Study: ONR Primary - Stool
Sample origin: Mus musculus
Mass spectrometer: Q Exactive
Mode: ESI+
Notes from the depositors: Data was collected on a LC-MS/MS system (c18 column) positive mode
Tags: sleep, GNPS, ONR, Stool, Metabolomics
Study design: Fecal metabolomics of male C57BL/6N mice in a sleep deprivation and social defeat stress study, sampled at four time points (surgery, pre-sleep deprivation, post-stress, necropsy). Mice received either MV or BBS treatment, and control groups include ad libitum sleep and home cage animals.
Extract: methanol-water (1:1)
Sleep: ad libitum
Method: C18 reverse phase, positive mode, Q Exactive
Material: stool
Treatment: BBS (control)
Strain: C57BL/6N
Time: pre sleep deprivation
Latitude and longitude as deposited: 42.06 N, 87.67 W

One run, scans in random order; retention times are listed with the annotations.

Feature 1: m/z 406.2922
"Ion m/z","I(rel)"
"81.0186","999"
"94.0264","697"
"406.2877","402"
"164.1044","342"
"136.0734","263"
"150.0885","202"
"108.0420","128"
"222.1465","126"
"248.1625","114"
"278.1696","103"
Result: Likely formula C22H41NO4 ([M+Na]+, ion C22H41NNaO4+). Confidence 0.91. tR 6.6 min.
Assigned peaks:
m/z 81.0186 CH5O4+
m/z 94.0264 C3H5NNaO+
m/z 108.0420 C4H7NNaO+
m/z 136.0734 C6H11NNaO+
m/z 150.0885 C7H13NNaO+
m/z 164.1044 C8H15NNaO+
m/z 222.1465 C11H21NNaO2+
m/z 248.1625 C13H23NNaO2+
m/z 406.2877 C22H41NNaO4+ (precursor)

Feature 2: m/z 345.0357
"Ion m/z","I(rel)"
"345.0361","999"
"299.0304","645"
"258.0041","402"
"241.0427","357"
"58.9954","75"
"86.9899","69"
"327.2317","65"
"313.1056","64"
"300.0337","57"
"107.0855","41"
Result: Likely formula C16H12N2O3S2 ([M+H]+, ion C16H13N2O3S2+). Confidence 0.90. tR 5.0 min.
Assigned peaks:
m/z 58.9954 C2H3S+
m/z 86.9899 C3H3OS+
m/z 241.0427 C13H9N2OS+
m/z 258.0041 C13H8NOS2+ (C3H5NO2 lost)
m/z 299.0304 C15H11N2OS2+ (CH2O2 lost)
m/z 345.0361 C16H13N2O3S2+ (precursor)
Possible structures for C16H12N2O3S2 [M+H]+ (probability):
O=C(O)C1CSC(C2=NC3=CC(C=c4cc(O)ccc4=C3)S2)=N1 (0.08)
COc1ccc2c(ccc3nc(C4=NC(C(=O)O)CS4)sc32)c1 (in silico) (0.05)
something else (0.87)

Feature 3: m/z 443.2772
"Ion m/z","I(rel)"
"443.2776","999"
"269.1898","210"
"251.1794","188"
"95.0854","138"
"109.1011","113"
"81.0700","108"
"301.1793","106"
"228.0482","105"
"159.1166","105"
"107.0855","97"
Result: The ion is C27H39O5+. Confidence 0.92. tR 5.0 min.
Assigned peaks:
m/z 81.0700 C6H9+
m/z 95.0854 C7H11+
m/z 107.0855 C8H11+
m/z 109.1011 C8H13+
m/z 159.1166 C12H15+
m/z 251.1794 C19H23+
m/z 269.1898 C19H25O+
m/z 301.1793 C19H25O3+
m/z 443.2776 C27H39O5+ (precursor)

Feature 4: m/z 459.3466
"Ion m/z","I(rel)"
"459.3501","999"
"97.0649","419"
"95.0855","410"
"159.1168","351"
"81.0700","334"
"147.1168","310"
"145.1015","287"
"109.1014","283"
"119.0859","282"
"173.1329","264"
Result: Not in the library, but it fragments like Alisol B 23-acetate (CC(=O)OC(CC(C)C1=C2CC(O)C3C4(C)CCC(=O)C(C)(C)C4CCC3(C)C2(C)CC1)C1OC1(C)C) offset by -56.0262 = -C3H4O. 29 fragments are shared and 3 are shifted. Likely C29H46O4, observed as [M+H]+. Treat the relationship as a lead only. tR 5.5 min.
Assigned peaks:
m/z 81.0700 C6H9+
m/z 95.0855 C7H11+
m/z 97.0649 C6H9O+
m/z 109.1014 C8H13+
m/z 119.0859 C9H11+
m/z 145.1015 C11H13+
m/z 147.1168 C11H15+
m/z 159.1168 C12H15+
m/z 173.1329 C13H17+
m/z 459.3501 C29H47O4+ (precursor)

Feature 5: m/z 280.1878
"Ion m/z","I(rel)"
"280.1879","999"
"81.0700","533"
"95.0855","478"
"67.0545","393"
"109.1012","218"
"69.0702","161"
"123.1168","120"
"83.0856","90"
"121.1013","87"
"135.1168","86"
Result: Likely formula C14H27NO3 ([M+Na]+, ion C14H27NNaO3+). Likely class: Fatty Acyls. Another ion of the same compound would help confirm this. Confidence 0.92. tR 5.2 min.
Assigned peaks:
m/z 67.0545 C5H7+
m/z 69.0702 C5H9+
m/z 81.0700 C6H9+
m/z 83.0856 C6H11+
m/z 95.0855 C7H11+
m/z 109.1012 C8H13+
m/z 121.1013 C9H13+
m/z 123.1168 C9H15+
m/z 135.1168 C10H15+
m/z 280.1879 C14H27NNaO3+ (precursor)

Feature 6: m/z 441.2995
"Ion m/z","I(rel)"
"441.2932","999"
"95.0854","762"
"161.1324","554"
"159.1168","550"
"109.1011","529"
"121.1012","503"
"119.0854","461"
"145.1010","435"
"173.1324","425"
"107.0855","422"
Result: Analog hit: 3-O-acetyl-11-hydroxy-beta-boswellic acid | CC(=O)OC1CCC2(C)C(CCC3(C)C2C(O)C=C2C4C(C)C(C)CCC4(C)CCC23C)C1(C)C(=O)O | [M+H-H2O]+ | delta -56.0626 | -C4H8. 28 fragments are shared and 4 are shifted. Ion formula C28H41O4+. The link is tentative. tR 5.7 min.
Assigned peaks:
m/z 95.0854 C7H11+
m/z 107.0855 C8H11+
m/z 109.1011 C8H13+
m/z 119.0854 C9H11+
m/z 121.1012 C9H13+
m/z 145.1010 C11H13+
m/z 159.1168 C12H15+
m/z 161.1324 C12H17+
m/z 173.1324 C13H17+

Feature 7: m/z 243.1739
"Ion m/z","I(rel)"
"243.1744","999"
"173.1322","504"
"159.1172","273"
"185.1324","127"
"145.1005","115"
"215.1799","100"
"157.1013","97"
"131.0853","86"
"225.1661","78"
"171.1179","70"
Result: The ion is C17H23O+. Confidence 0.99. tR 7.5 min.
Assigned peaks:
m/z 131.0853 C10H11+
m/z 145.1005 C11H13+ (C6H10O lost)
m/z 157.1013 C12H13+ (C5H10O lost)
m/z 159.1172 C12H15+ (C5H8O lost)
m/z 173.1322 C13H17+ (C4H6O lost)
m/z 185.1324 C14H17+ (C3H6O lost)
m/z 215.1799 C16H23+ (CO lost)
m/z 243.1744 C17H23O+ (precursor)

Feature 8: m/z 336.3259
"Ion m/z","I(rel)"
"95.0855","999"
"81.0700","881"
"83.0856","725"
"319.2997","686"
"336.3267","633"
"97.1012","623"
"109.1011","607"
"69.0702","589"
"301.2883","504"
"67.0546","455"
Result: Likely formula C22H41NO ([M+H]+, ion C22H42NO+). Confidence 0.93. tR 7.2 min.
Assigned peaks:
m/z 67.0546 C5H7+
m/z 69.0702 C5H9+
m/z 81.0700 C6H9+
m/z 83.0856 C6H11+
m/z 95.0855 C7H11+
m/z 97.1012 C7H13+
m/z 109.1011 C8H13+
m/z 301.2883 C22H37+ (H2O + NH3 lost)
m/z 319.2997 C22H39O+ (NH3 lost)
m/z 336.3267 C22H42NO+ (precursor)

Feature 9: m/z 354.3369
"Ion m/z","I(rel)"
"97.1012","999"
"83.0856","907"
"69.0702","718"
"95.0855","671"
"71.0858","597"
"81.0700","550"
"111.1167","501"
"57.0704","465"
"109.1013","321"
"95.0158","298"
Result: The ion is C22H44NO2+. Confidence 1.00. tR 7.9 min.
Assigned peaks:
m/z 57.0704 C4H9+
m/z 69.0702 C5H9+
m/z 71.0858 C5H11+
m/z 81.0700 C6H9+
m/z 83.0856 C6H11+
m/z 95.0855 C7H11+
m/z 97.1012 C7H13+
m/z 109.1013 C8H13+
m/z 111.1167 C8H15+

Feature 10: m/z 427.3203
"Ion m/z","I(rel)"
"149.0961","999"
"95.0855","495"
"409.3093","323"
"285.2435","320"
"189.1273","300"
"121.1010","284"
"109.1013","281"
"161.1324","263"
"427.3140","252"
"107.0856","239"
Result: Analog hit: Methyl glycyrrhetinate | COC(=O)C1(C)CCC2(C)CCC3(C)C(=CC(=O)C4C5(C)CCC(O)C(C)(C)C5CCC43C)C2C1 | [M+H]+ | delta -58.0419 | -C3H6O. (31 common, 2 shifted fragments) So [M+H]+ of C28H42O3. Treat the relationship as a lead only. tR 5.5 min.
Assigned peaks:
m/z 95.0855 C7H11+
m/z 107.0856 C8H11+
m/z 109.1013 C8H13+
m/z 121.1010 C9H13+
m/z 149.0961 C10H13O+
m/z 161.1324 C12H17+

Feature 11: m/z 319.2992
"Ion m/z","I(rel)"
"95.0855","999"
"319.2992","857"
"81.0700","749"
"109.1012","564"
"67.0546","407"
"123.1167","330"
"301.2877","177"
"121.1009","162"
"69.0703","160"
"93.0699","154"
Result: The ion is C22H39O+. Likely class: Fatty Acyls. Confidence 1.00. tR 7.3 min.
Assigned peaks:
m/z 67.0546 C5H7+
m/z 69.0703 C5H9+
m/z 81.0700 C6H9+
m/z 93.0699 C7H9+
m/z 95.0855 C7H11+
m/z 109.1012 C8H13+
m/z 121.1009 C9H13+
m/z 123.1167 C9H15+
m/z 301.2877 C22H37+ (H2O lost)
m/z 319.2992 C22H39O+ (precursor)

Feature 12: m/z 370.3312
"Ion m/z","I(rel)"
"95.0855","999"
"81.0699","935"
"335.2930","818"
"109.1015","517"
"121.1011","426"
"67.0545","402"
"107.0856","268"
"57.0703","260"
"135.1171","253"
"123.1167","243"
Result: The ion is C22H44NO3+. Confidence 0.97. tR 6.6 min.
Assigned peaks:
m/z 57.0703 C4H9+
m/z 67.0545 C5H7+
m/z 81.0699 C6H9+
m/z 95.0855 C7H11+
m/z 107.0856 C8H11+
m/z 109.1015 C8H13+
m/z 121.1011 C9H13+
m/z 123.1167 C9H15+
m/z 135.1171 C10H15+
m/z 335.2930 C22H39O2+ (H2O + NH3 lost)

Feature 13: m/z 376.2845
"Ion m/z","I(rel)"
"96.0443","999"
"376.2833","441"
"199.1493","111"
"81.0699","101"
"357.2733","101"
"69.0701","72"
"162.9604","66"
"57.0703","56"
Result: The ion is C23H38NO3+. Confidence 0.99. tR 5.9 min.
Assigned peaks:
m/z 57.0703 C4H9+
m/z 69.0701 C5H9+
m/z 81.0699 C6H9+
m/z 96.0443 C5H6NO+
m/z 376.2833 C23H38NO3+ (precursor)

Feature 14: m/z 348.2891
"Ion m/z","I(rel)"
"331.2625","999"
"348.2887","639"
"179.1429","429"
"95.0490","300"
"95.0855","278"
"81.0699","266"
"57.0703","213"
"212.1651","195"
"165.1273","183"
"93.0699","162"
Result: The ion is C22H38NO2+. Confidence 0.99. tR 6.6 min.
Assigned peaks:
m/z 57.0703 C4H9+
m/z 81.0699 C6H9+
m/z 93.0699 C7H9+
m/z 95.0490 C6H7O+
m/z 95.0855 C7H11+
m/z 165.1273 C11H17O+
m/z 179.1429 C12H19O+
m/z 212.1651 C12H22NO2+
m/z 331.2625 C22H35O2+ (NH3 lost)
m/z 348.2887 C22H38NO2+ (precursor)

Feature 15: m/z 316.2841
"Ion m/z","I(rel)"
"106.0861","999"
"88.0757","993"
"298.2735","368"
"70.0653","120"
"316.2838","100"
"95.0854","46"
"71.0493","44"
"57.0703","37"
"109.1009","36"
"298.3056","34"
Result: Likely formula C18H37NO3 ([M+H]+, ion C18H38NO3+). Likely class: Fatty Acyls. Confidence 0.91. tR 6.3 min.
Assigned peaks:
m/z 70.0653 C4H8N+
m/z 71.0493 C4H7O+
m/z 88.0757 C4H10NO+
m/z 95.0854 C7H11+
m/z 106.0861 C4H12NO2+
m/z 298.2735 C18H36NO2+ (H2O lost)
m/z 316.2838 C18H38NO3+ (precursor)
Possible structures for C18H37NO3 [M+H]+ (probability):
CCCCCCCCCCCCCC(=O)NC(CO)C(C)O (in silico) (0.19)
something else (0.81)

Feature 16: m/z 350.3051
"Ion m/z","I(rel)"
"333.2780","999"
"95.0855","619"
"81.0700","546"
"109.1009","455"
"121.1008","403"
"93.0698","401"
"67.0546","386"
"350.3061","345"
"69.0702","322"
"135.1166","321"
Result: The ion is C22H40NO2+. Confidence 1.00. tR 6.0 min.
Assigned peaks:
m/z 67.0546 C5H7+
m/z 69.0702 C5H9+
m/z 81.0700 C6H9+
m/z 93.0698 C7H9+
m/z 95.0855 C7H11+
m/z 109.1009 C8H13+
m/z 121.1008 C9H13+
m/z 135.1166 C10H15+
m/z 333.2780 C22H37O2+ (NH3 lost)
m/z 350.3061 C22H40NO2+ (precursor)

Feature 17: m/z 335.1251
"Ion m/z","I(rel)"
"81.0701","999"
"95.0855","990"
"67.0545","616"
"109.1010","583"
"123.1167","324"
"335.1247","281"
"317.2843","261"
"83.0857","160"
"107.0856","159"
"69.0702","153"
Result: The ion is C19H20NaO4+. Another ion of the same compound would help confirm this. Confidence 0.93. tR 6.7 min.
Assigned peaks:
m/z 67.0545 C5H7+
m/z 69.0702 C5H9+
m/z 81.0701 C6H9+
m/z 83.0857 C6H11+
m/z 95.0855 C7H11+
m/z 107.0856 C8H11+
m/z 109.1010 C8H13+
m/z 123.1167 C9H15+
m/z 335.1247 C19H20NaO4+ (precursor)

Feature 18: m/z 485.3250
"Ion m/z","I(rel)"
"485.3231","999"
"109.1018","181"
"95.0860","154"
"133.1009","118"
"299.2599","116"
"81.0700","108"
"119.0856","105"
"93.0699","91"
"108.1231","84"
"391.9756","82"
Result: The ion is C30H45O5+. Confidence 0.94. tR 5.6 min.
Assigned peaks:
m/z 81.0700 C6H9+
m/z 93.0699 C7H9+
m/z 95.0860 C7H11+
m/z 109.1018 C8H13+
m/z 119.0856 C9H11+
m/z 133.1009 C10H13+
m/z 485.3231 C30H45O5+ (precursor)

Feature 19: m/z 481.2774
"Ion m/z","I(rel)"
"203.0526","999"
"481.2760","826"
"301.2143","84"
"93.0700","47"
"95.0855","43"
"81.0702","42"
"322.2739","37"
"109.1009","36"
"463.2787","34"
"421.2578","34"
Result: Likely formula C24H42O8 ([M+Na]+, ion C24H42NaO8+). Confidence 0.92. tR 5.2 min.
Assigned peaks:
m/z 81.0702 C6H9+
m/z 93.0700 C7H9+
m/z 95.0855 C7H11+
m/z 203.0526 C6H12NaO6+
m/z 301.2143 C18H30NaO2+
m/z 481.2760 C24H42NaO8+ (precursor)

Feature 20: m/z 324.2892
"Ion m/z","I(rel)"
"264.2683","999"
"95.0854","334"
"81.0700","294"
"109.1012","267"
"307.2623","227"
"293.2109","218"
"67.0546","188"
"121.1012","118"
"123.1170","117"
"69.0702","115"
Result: The ion is C20H38NO2+. Confidence 1.00. tR 6.8 min.
Assigned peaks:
m/z 67.0546 C5H7+
m/z 69.0702 C5H9+
m/z 81.0700 C6H9+
m/z 95.0854 C7H11+
m/z 109.1012 C8H13+
m/z 121.1012 C9H13+
m/z 123.1170 C9H15+
m/z 264.2683 C18H34N+ (C2H4O2 lost)
m/z 307.2623 C20H35O2+ (NH3 lost)

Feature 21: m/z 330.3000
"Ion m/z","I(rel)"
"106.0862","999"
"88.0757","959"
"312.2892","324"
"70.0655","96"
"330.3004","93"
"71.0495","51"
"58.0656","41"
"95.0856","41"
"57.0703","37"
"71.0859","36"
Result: The ion is C19H40NO3+. Confidence 1.00. tR 6.7 min.
Assigned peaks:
m/z 58.0656 C3H8N+
m/z 70.0655 C4H8N+
m/z 71.0495 C4H7O+
m/z 88.0757 C4H10NO+
m/z 95.0856 C7H11+
m/z 106.0862 C4H12NO2+
m/z 312.2892 C19H38NO2+ (H2O lost)
m/z 330.3004 C19H40NO3+ (precursor)

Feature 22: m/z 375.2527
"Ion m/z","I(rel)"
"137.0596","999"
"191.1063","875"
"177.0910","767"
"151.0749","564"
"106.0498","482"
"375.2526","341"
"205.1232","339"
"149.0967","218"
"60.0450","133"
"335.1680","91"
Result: Likely formula C23H34O4 ([M+H]+, ion C23H35O4+). Confidence 0.92. tR 6.5 min.
Assigned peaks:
m/z 137.0596 C8H9O2+
m/z 149.0967 C10H13O+
m/z 151.0749 C9H11O2+
m/z 177.0910 C11H13O2+
m/z 191.1063 C12H15O2+
m/z 375.2526 C23H35O4+ (precursor)
Possible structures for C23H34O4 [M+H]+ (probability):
CC(=CCCC1(C)CCc2cc(O)c(C)c(C)c2O1)CCCC(C)C(=O)O (0.31)
COc1cc(C)c2c(c1)CCC(C)(CCCC(C)CC=CC(C)C(=O)O)O2 (in silico) (0.03)
something else (0.66)
